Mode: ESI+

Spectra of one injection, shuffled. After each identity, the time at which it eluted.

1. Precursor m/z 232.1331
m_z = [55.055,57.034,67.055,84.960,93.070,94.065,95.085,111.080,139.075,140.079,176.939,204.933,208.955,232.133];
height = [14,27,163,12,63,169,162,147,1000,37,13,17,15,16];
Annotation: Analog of Methfuroxam (Cc1oc(C)c(C(=O)Nc2ccccc2)c1C); mass difference +2.0157, +H2. Likely C14H17NO2, observed as [M+H]+. Likely change: two more hydrogens (a reduced form). The link is tentative. It comes off at 4.2 min.
Peak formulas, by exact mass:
232.133 = precursor
139.075 = C8H11O2+ loss of C6H7N
111.080 = C7H11O+ loss of C7H7NO
95.085 = C7H11+ loss of C7H7NO2
94.065 = C6H8N+ loss of C8H10O2
93.070 = C7H9+ loss of C7H9NO2
67.055 = C5H7+ loss of C9H11NO2
57.034 = C3H5O+ loss of C11H13NO
55.055 = C4H7+ loss of C10H11NO2

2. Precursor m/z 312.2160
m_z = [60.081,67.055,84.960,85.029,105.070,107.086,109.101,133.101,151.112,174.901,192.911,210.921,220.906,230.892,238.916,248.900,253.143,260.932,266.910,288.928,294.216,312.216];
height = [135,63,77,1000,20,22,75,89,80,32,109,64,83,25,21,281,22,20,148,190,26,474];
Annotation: Fragments are those of a acylcarnitine. Mass fits CAR 10:2, C17H29NO4, as [M+H]+. It comes off at 4.0 min.
Peak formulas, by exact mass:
312.216 = precursor
151.112 = C10H15O+ loss of C7H15NO3
133.101 = C10H13+ loss of C7H17NO4
109.101 = C8H13+
85.029 = C4H5O2+
67.055 = C5H7+
60.081 = C3H10N+

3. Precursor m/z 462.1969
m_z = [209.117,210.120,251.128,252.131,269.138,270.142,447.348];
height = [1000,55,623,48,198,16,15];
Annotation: Ion C20H32NO11+, likely [M+NH4]+ of C20H28O11; structure open. Confidence 0.99. It comes off at 4.5 min.
Peak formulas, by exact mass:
269.138 = C14H21O5+ loss of C6H11NO6
251.128 = C14H19O4+
209.117 = C12H17O3+

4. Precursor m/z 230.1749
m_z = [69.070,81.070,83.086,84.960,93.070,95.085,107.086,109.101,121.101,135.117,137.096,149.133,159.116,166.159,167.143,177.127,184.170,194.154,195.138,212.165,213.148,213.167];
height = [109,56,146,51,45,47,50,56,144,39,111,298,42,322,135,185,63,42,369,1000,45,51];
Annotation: Ion C12H24NO3+, likely [M+H]+ of C12H23NO3; structure open. Class: Fatty Acyls. Confidence 0.95. It comes off at 4.0 min.
Peak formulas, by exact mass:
213.148 = C12H21O3+ loss of NH3
212.165 = C12H22NO2+ loss of H2O
195.138 = C12H19O2+ loss of H2O + NH3
194.154 = C12H20NO+ loss of 2 H2O
184.170 = C11H22NO+ loss of CH2O2
177.127 = C12H17O+ loss of 2 H2O + NH3
167.143 = C11H19O+ loss of CH5NO2
166.159 = C11H20N+ loss of CH2O2 + H2O
159.116 = C12H15+ loss of H9NO3
149.133 = C11H17+ loss of CH7NO3
137.096 = C9H13O+ loss of C3H11NO2
121.101 = C9H13+ loss of C3H11NO3
109.101 = C8H13+ loss of C4H11NO3
107.086 = C8H11+ loss of C4H13NO3
95.085 = C7H11+ loss of C5H13NO3
93.070 = C7H9+ loss of C5H15NO3
83.086 = C6H11+ loss of C6H13NO3
81.070 = C6H9+ loss of C6H15NO3
69.070 = C5H9+ loss of C7H15NO3
Possible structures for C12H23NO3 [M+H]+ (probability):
12-amino-12-oxododecanoic acid, NC(=O)CCCCCCCCCCC(=O)O (in silico) 0.21
something else 0.79

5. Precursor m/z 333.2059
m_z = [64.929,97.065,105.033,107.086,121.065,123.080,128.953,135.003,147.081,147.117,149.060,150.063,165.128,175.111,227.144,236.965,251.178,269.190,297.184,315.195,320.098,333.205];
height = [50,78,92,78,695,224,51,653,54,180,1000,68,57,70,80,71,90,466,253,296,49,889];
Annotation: Ion C20H29O4+, likely [M+H]+ of C20H28O4; structure open. Class: Steroids and steroid derivatives. Confidence 0.97. It comes off at 4.5 min.
Peak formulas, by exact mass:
333.205 = precursor
315.195 = C20H27O3+ loss of H2O
297.184 = C20H25O2+ loss of 2 H2O
269.190 = C19H25O+ loss of CH2O2 + H2O
175.111 = C12H15O+ loss of C8H14O3
165.128 = C11H17O+ loss of C9H12O3
149.060 = C9H9O2+ loss of C11H20O2
147.117 = C11H15+ loss of C9H14O4
147.081 = C10H11O+ loss of C10H18O3
123.080 = C8H11O+
121.065 = C8H9O+
107.086 = C8H11+
105.033 = C7H5O+
97.065 = C6H9O+
Possible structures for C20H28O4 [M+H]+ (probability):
11b-Hydroxyprogesterone, CC12CCC(=O)C=C1CCC1C2C(O)CC2(C)C(C(=O)O)CCC12 0.41
CC12CCC(=O)C=C1C(O)CC1C2CCC2(C)C(C(=O)O)CCC12 0.08
CC12CCC(=O)C=C1CCC1C2C(C(=O)O)CC2(C)C(O)CCC12 0.07
CC12CCC(=O)C=C1CCC1C3CCC(C(=O)CO)C3CC(O)C12 0.06
something else 0.38

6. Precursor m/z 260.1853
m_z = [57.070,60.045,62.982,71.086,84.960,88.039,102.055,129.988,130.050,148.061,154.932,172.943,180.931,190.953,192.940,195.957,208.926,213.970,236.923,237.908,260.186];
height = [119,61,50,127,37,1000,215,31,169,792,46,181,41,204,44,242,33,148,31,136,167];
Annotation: Composition C13H26NO4+; not identified further. Class: Carboxylic acids and derivatives. Confidence 1.00. It comes off at 4.1 min.
Peak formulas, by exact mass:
260.186 = precursor
148.061 = C5H10NO4+ loss of C8H16
130.050 = C5H8NO3+ loss of C8H18O
102.055 = C4H8NO2+ loss of C9H18O2
88.039 = C3H6NO2+ loss of C10H20O2
71.086 = C5H11+ loss of C8H15NO4
60.045 = C2H6NO+
57.070 = C4H9+

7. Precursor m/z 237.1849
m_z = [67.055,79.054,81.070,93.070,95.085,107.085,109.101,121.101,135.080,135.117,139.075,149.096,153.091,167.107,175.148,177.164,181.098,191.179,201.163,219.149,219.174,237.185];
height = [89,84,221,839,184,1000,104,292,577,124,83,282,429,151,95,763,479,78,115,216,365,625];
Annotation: Composition C15H25O2+; not identified further. Confidence 1.00. It comes off at 4.4 min.
Peak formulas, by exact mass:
237.185 = precursor
219.174 = C15H23O+ loss of H2O
201.163 = C15H21+ loss of 2 H2O
191.179 = C14H23+ loss of CH2O2
177.164 = C13H21+ loss of C2H4O2
175.148 = C13H19+ loss of C2H6O2
167.107 = C10H15O2+ loss of C5H10
153.091 = C9H13O2+ loss of C6H12
149.096 = C10H13O+ loss of C5H12O
139.075 = C8H11O2+ loss of C7H14
135.117 = C10H15+ loss of C5H10O2
135.080 = C9H11O+ loss of C6H14O
121.101 = C9H13+ loss of C6H12O2
109.101 = C8H13+ loss of C7H12O2
107.085 = C8H11+ loss of C7H14O2
95.085 = C7H11+ loss of C8H14O2
93.070 = C7H9+ loss of C8H16O2
81.070 = C6H9+ loss of C9H16O2
79.054 = C6H7+ loss of C9H18O2
67.055 = C5H7+ loss of C10H18O2

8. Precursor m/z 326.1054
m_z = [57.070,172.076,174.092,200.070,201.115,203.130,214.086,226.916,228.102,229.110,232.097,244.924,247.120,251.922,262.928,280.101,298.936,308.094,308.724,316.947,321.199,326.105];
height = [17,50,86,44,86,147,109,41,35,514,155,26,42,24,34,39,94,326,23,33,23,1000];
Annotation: Ion C15H20NO5S+, likely [M+H]+ of C15H19NO5S; structure open. Confidence 0.92. It comes off at 4.6 min.
Peak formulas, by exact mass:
326.105 = precursor
308.094 = C15H18NO4S+ loss of H2O
280.101 = C14H18NO3S+ loss of CH2O2
232.097 = C13H14NO3+ loss of C2H6O2S
229.110 = C14H15NO2+•
228.102 = C14H14NO2+ loss of CH6O3S
214.086 = C13H12NO2+ loss of C2H8O3S
203.130 = C13H17NO+•
201.115 = C13H15NO+•
200.070 = C12H10NO2+ loss of C3H10O3S
174.092 = C11H12NO+ loss of C4H8O4S
172.076 = C11H10NO+ loss of C4H10O4S

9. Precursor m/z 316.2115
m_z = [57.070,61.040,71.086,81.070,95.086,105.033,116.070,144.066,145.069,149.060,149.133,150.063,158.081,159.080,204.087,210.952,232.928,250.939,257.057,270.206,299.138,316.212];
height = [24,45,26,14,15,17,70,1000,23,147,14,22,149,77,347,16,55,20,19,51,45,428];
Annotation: Ion C16H30NO5+, likely [M+H]+ of C16H29NO5; structure open. Class: Carboxylic acids and derivatives. Confidence 0.97. It comes off at 4.1 min.
Peak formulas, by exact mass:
316.212 = precursor
270.206 = C15H28NO3+ loss of CH2O2
204.087 = C8H14NO5+ loss of C8H16
159.080 = C11H11O+ loss of C5H19NO4
158.081 = C7H12NO3+ loss of C9H18O2
149.060 = C9H9O2+ loss of C7H21NO3
144.066 = C6H10NO3+ loss of C10H20O2
116.070 = C5H10NO2+

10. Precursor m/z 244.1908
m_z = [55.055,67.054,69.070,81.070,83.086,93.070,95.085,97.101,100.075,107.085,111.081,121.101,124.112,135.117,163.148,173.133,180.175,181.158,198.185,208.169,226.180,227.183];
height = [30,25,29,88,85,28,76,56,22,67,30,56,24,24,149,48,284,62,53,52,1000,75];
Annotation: Ion C13H26NO3+, likely [M+H]+ of C13H25NO3; structure open. Class: Fatty Acyls. Confidence 0.99. It comes off at 4.3 min.
Peak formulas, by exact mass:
226.180 = C13H24NO2+ loss of H2O
208.169 = C13H22NO+ loss of 2 H2O
198.185 = C12H24NO+ loss of CH2O2
181.158 = C12H21O+ loss of CH5NO2
180.175 = C12H22N+ loss of CH2O2 + H2O
173.133 = C13H17+ loss of H9NO3
163.148 = C12H19+ loss of CH7NO3
121.101 = C9H13+ loss of C4H13NO3
107.085 = C8H11+ loss of C5H15NO3
97.101 = C7H13+ loss of C6H13NO3
95.085 = C7H11+ loss of C6H15NO3
83.086 = C6H11+ loss of C7H15NO3
81.070 = C6H9+ loss of C7H17NO3
Possible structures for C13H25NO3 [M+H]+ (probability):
13-amino-13-oxotridecanoic acid, NC(=O)CCCCCCCCCCCC(=O)O (in silico) 0.21
something else 0.79

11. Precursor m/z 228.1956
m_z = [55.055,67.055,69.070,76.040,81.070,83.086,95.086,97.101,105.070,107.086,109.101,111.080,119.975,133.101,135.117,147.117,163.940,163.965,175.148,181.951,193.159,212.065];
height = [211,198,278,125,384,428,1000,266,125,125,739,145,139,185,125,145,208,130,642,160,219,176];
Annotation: Composition C13H26NO2+; not identified further. Confidence 1.00. It comes off at 4.6 min.
Peak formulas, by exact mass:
193.159 = C13H21O+ loss of H2O + NH3
175.148 = C13H19+ loss of 2 H2O + NH3
147.117 = C11H15+ loss of C2H11NO2
135.117 = C10H15+ loss of C3H11NO2
133.101 = C10H13+ loss of C3H13NO2
111.080 = C7H11O+ loss of C6H15NO
109.101 = C8H13+ loss of C5H13NO2
107.086 = C8H11+ loss of C5H15NO2
105.070 = C8H9+ loss of C5H17NO2
97.101 = C7H13+ loss of C6H13NO2
95.086 = C7H11+ loss of C6H15NO2
83.086 = C6H11+ loss of C7H15NO2
81.070 = C6H9+ loss of C7H17NO2
76.040 = C2H6NO2+ loss of C11H20
69.070 = C5H9+ loss of C8H17NO2
67.055 = C5H7+ loss of C8H19NO2
55.055 = C4H7+ loss of C9H19NO2

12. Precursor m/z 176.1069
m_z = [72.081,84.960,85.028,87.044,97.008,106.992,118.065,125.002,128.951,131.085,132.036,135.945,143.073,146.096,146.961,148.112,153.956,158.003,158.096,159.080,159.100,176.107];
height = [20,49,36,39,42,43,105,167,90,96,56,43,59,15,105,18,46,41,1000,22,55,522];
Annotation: Composition C11H14NO+; not identified further. Confidence 0.98. It comes off at 4.0 min.
Peak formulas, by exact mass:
176.107 = precursor
158.096 = C11H12N+ loss of H2O
131.085 = C10H11+ loss of CH3NO
118.065 = C8H8N+ loss of C3H6O

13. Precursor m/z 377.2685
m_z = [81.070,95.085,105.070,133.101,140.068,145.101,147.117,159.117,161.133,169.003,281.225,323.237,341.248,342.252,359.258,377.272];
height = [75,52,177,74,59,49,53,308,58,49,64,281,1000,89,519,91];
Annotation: Composition C23H37O4+; not identified further. Class: Steroids and steroid derivatives. Confidence 1.00. It comes off at 4.3 min.
Peak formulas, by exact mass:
377.272 = precursor
359.258 = C23H35O3+ loss of H2O
341.248 = C23H33O2+ loss of 2 H2O
323.237 = C23H31O+ loss of 3 H2O
281.225 = C21H29+ loss of C2H8O4
161.133 = C12H17+
159.117 = C12H15+
147.117 = C11H15+
145.101 = C11H13+
133.101 = C10H13+
105.070 = C8H9+
95.085 = C7H11+
81.070 = C6H9+

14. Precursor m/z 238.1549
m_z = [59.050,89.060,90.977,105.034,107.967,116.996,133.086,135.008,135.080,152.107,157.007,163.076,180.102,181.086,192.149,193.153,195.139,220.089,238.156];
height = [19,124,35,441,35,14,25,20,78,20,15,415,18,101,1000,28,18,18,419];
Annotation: Ion C12H20N3O2+, likely [M+H]+ of C12H19N3O2; structure open. Class: Carboxylic acids and derivatives. Confidence 0.81. It comes off at 4.3 min.
Peak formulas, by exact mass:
238.156 = precursor
192.149 = C11H18N3+ loss of CH2O2
163.076 = C10H11O2+ loss of C2H9N3
135.080 = C9H11O+ loss of C3H9N3O
105.034 = C7H5O+ loss of C5H15N3O

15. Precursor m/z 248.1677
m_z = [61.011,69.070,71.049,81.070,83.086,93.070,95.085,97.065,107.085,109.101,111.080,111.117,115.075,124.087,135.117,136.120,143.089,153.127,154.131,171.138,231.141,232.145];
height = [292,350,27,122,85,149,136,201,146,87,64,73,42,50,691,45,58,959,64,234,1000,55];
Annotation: Composition C12H26NO2S+; not identified further. Confidence 0.98. It comes off at 4.1 min.
Peak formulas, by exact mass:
231.141 = C12H23O2S+ loss of NH3
171.138 = C10H19O2+ loss of C2H7NS
153.127 = C10H17O+ loss of C2H9NOS
143.089 = C8H15S+ loss of C4H11NO2
135.117 = C10H15+ loss of C2H11NO2S
115.075 = C6H11O2+ loss of C6H15NS
111.117 = C8H15+ loss of C4H11NO2S
111.080 = C7H11O+ loss of C5H15NOS
109.101 = C8H13+ loss of C4H13NO2S
107.085 = C8H11+ loss of C4H15NO2S
97.065 = C6H9O+ loss of C6H17NOS
95.085 = C7H11+ loss of C5H15NO2S
93.070 = C7H9+ loss of C5H17NO2S
83.086 = C6H11+ loss of C6H15NO2S
81.070 = C6H9+ loss of C6H17NO2S
69.070 = C5H9+ loss of C7H17NO2S
61.011 = C2H5S+ loss of C10H21NO2

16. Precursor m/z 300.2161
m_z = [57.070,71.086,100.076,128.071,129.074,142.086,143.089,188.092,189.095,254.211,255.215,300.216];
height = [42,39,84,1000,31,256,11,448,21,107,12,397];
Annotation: Ion C16H30NO4+, likely [M+H]+ of C16H29NO4; structure open. Class: Carboxylic acids and derivatives. Confidence 0.99. It comes off at 4.3 min.
Peak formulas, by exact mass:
300.216 = precursor
254.211 = C15H28NO2+ loss of CH2O2
188.092 = C8H14NO4+ loss of C8H16
142.086 = C7H12NO2+ loss of C9H18O2
128.071 = C6H10NO2+ loss of C10H20O2
100.076 = C5H10NO+
57.070 = C4H9+
Possible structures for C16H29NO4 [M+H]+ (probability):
4-(2-ethylhexoxy)-4-oxo-2-pyrrolidin-1-ylbutanoic acid, CCCCC(CC)COC(=O)CC(C(=O)O)N1CCCC1 0.22
CCCCC(CC)COC(=O)CCN1CCCC1C(=O)O (in silico) 0.08
something else 0.70

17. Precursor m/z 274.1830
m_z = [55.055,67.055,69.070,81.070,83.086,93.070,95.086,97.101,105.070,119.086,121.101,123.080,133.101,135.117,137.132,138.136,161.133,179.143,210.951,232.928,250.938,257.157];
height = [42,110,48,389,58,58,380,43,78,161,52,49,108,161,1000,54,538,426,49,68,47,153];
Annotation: Composition C14H28NO2S+; not identified further. Confidence 0.96. It comes off at 4.6 min.
Peak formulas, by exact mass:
257.157 = C14H25O2S+ loss of NH3
179.143 = C12H19O+ loss of C2H9NOS
161.133 = C12H17+ loss of C2H11NO2S
137.132 = C10H17+ loss of C4H11NO2S
135.117 = C10H15+ loss of C4H13NO2S
133.101 = C10H13+ loss of C4H15NO2S
123.080 = C8H11O+ loss of C6H17NOS
121.101 = C9H13+ loss of C5H15NO2S
119.086 = C9H11+ loss of C5H17NO2S
105.070 = C8H9+ loss of C6H19NO2S
97.101 = C7H13+ loss of C7H15NO2S
95.086 = C7H11+ loss of C7H17NO2S
93.070 = C7H9+ loss of C7H19NO2S
83.086 = C6H11+ loss of C8H17NO2S
81.070 = C6H9+ loss of C8H19NO2S
69.070 = C5H9+
67.055 = C5H7+
55.055 = C4H7+

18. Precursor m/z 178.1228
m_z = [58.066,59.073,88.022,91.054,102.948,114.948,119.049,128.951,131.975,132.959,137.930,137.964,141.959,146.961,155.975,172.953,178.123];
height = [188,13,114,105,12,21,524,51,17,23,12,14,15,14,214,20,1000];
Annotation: Composition C11H16NO+; not identified further. Confidence 1.00. It comes off at 4.6 min.
Peak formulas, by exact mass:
178.123 = precursor
119.049 = C8H7O+ loss of C3H9N
91.054 = C7H7+ loss of C4H9NO
58.066 = C3H8N+ loss of C8H8O
Possible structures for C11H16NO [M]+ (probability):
trimethyl(phenacyl)azanium, C[N+](C)(C)CC(=O)c1ccccc1 0.23
(3-formylphenyl)methyl-trimethylazanium, C[N+](C)(C)Cc1cccc(C=O)c1 0.18
(2-formylphenyl)methyl-trimethylazanium, C[N+](C)(C)Cc1ccccc1C=O 0.17
(4-formylphenyl)methyl-trimethylazanium, C[N+](C)(C)Cc1ccc(C=O)cc1 0.04
something else 0.38

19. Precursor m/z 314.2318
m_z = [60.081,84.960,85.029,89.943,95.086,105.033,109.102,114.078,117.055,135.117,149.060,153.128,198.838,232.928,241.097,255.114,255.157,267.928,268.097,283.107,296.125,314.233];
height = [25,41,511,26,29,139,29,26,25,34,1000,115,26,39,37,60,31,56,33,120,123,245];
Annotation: [M+H]+ of CAR 10:1, C17H31NO4 (rule-based lipid annotation). It comes off at 4.2 min.
Peak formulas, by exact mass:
314.233 = precursor
153.128 = C10H17O+ loss of C7H15NO3
149.060 = C9H9O2+ loss of C8H23NO2
105.033 = C7H5O+
85.029 = C4H5O2+

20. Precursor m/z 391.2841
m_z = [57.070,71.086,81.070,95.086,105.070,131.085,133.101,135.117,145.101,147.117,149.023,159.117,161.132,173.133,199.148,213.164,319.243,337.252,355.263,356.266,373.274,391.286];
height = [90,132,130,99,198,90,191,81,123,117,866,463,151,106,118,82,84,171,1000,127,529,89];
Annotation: Composition C24H39O4+; not identified further. Class: Steroids and steroid derivatives. Confidence 1.00. It comes off at 4.7 min.
Peak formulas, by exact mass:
391.286 = precursor
373.274 = C24H37O3+ loss of H2O
355.263 = C24H35O2+ loss of 2 H2O
337.252 = C24H33O+ loss of 3 H2O
319.243 = C24H31+ loss of H8O4
213.164 = C16H21+ loss of C8H18O4
199.148 = C15H19+ loss of C9H20O4
173.133 = C13H17+
161.132 = C12H17+
159.117 = C12H15+
149.023 = C8H5O3+
147.117 = C11H15+
145.101 = C11H13+
135.117 = C10H15+
133.101 = C10H13+
131.085 = C10H11+
105.070 = C8H9+
95.086 = C7H11+
81.070 = C6H9+
71.086 = C5H11+
57.070 = C4H9+

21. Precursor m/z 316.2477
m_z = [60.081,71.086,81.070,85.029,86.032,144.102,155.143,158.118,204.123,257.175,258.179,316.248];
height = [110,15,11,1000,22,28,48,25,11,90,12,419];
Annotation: Lipid CAR 10:0 (C17H33NO4, [M+H]+), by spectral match. Belongs to acylcarnitine. It comes off at 4.7 min.
Peak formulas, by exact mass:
316.248 = precursor
257.175 = C14H25O4+ loss of C3H9N
155.143 = C10H19O+ loss of C7H15NO3
144.102 = C7H14NO2+ loss of C10H20O2
85.029 = C4H5O2+
81.070 = C6H9+
71.086 = C5H11+
60.081 = C3H10N+

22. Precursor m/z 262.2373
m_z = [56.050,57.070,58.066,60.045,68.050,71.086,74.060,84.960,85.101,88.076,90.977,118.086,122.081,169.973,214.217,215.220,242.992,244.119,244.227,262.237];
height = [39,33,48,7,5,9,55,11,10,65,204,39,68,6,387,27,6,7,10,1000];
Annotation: Composition C14H32NO3+; not identified further. Class: Organonitrogen compounds. Confidence 0.94. It comes off at 4.4 min.
Peak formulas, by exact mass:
262.237 = precursor
214.217 = C13H28NO+ loss of CH4O2
122.081 = C4H12NO3+ loss of C10H20
118.086 = C5H12NO2+ loss of C9H20O
88.076 = C4H10NO+ loss of C10H22O2
74.060 = C3H8NO+ loss of C11H24O2
58.066 = C3H8N+
57.070 = C4H9+
56.050 = C3H6N+
Possible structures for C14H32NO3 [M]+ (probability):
CCCCCCCCCC[N+](O)(CCO)CCO (in silico) 0.15
something else 0.85

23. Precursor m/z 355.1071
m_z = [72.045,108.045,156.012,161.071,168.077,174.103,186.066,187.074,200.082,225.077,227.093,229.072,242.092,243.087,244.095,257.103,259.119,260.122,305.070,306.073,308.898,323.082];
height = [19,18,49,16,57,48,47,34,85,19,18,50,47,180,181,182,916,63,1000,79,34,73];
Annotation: Ion C14H19N4O5S+, likely [M+H]+ of C14H18N4O5S; structure open. Confidence 0.97. It comes off at 4.1 min.
Peak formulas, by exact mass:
323.082 = C13H15N4O4S+ loss of CH4O
305.070 = C13H13N4O3S+ loss of CH6O2
259.119 = C13H15N4O2+ loss of CH4O3S
257.103 = C13H13N4O2+ loss of CH6O3S
244.095 = C12H12N4O2+•
243.087 = C12H11N4O2+ loss of C2H8O3S
242.092 = C13H12N3O2+ loss of CH7NO3S
229.072 = C11H9N4O2+ loss of C3H10O3S
200.082 = C11H10N3O+ loss of C3H9NO4S
186.066 = C10H8N3O+ loss of C4H11NO4S
174.103 = C10H12N3+ loss of C4H7NO5S
168.077 = C7H10N3O2+ loss of C7H9NO3S
156.012 = C6H6NO2S+ loss of C8H13N3O3

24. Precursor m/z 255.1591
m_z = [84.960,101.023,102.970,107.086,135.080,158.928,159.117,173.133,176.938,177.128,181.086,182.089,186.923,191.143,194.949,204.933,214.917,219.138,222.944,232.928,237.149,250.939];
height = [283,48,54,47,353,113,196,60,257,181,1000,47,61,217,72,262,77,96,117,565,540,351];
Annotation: Ion C14H23O4+, likely [M+H]+ of C14H22O4; structure open. Confidence 0.97. It comes off at 4.4 min.
Peak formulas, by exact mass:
237.149 = C14H21O3+ loss of H2O
219.138 = C14H19O2+ loss of 2 H2O
191.143 = C13H19O+ loss of CH2O2 + H2O
181.086 = C10H13O3+ loss of C4H10O
177.128 = C12H17O+ loss of C2H6O3
173.133 = C13H17+ loss of CH6O4
159.117 = C12H15+ loss of C2H8O4
135.080 = C9H11O+ loss of C5H12O3
107.086 = C8H11+ loss of C6H12O4
101.023 = C4H5O3+ loss of C10H18O

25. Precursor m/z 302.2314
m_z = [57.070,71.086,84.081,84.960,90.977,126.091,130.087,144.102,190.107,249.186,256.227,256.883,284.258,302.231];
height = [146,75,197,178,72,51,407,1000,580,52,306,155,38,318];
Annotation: Ion C16H32NO4+, likely [M+H]+ of C16H31NO4; structure open. Class: Carboxylic acids and derivatives. Confidence 0.97. It comes off at 4.4 min.
Peak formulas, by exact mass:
302.231 = precursor
256.227 = C15H30NO2+ loss of CH2O2
249.186 = C16H25O2+ loss of 2 H2O + NH3
190.107 = C8H16NO4+ loss of C8H16
144.102 = C7H14NO2+ loss of C9H18O2
130.087 = C6H12NO2+ loss of C10H20O2
126.091 = C7H12NO+ loss of C9H20O3
84.081 = C5H10N+
71.086 = C5H11+
57.070 = C4H9+
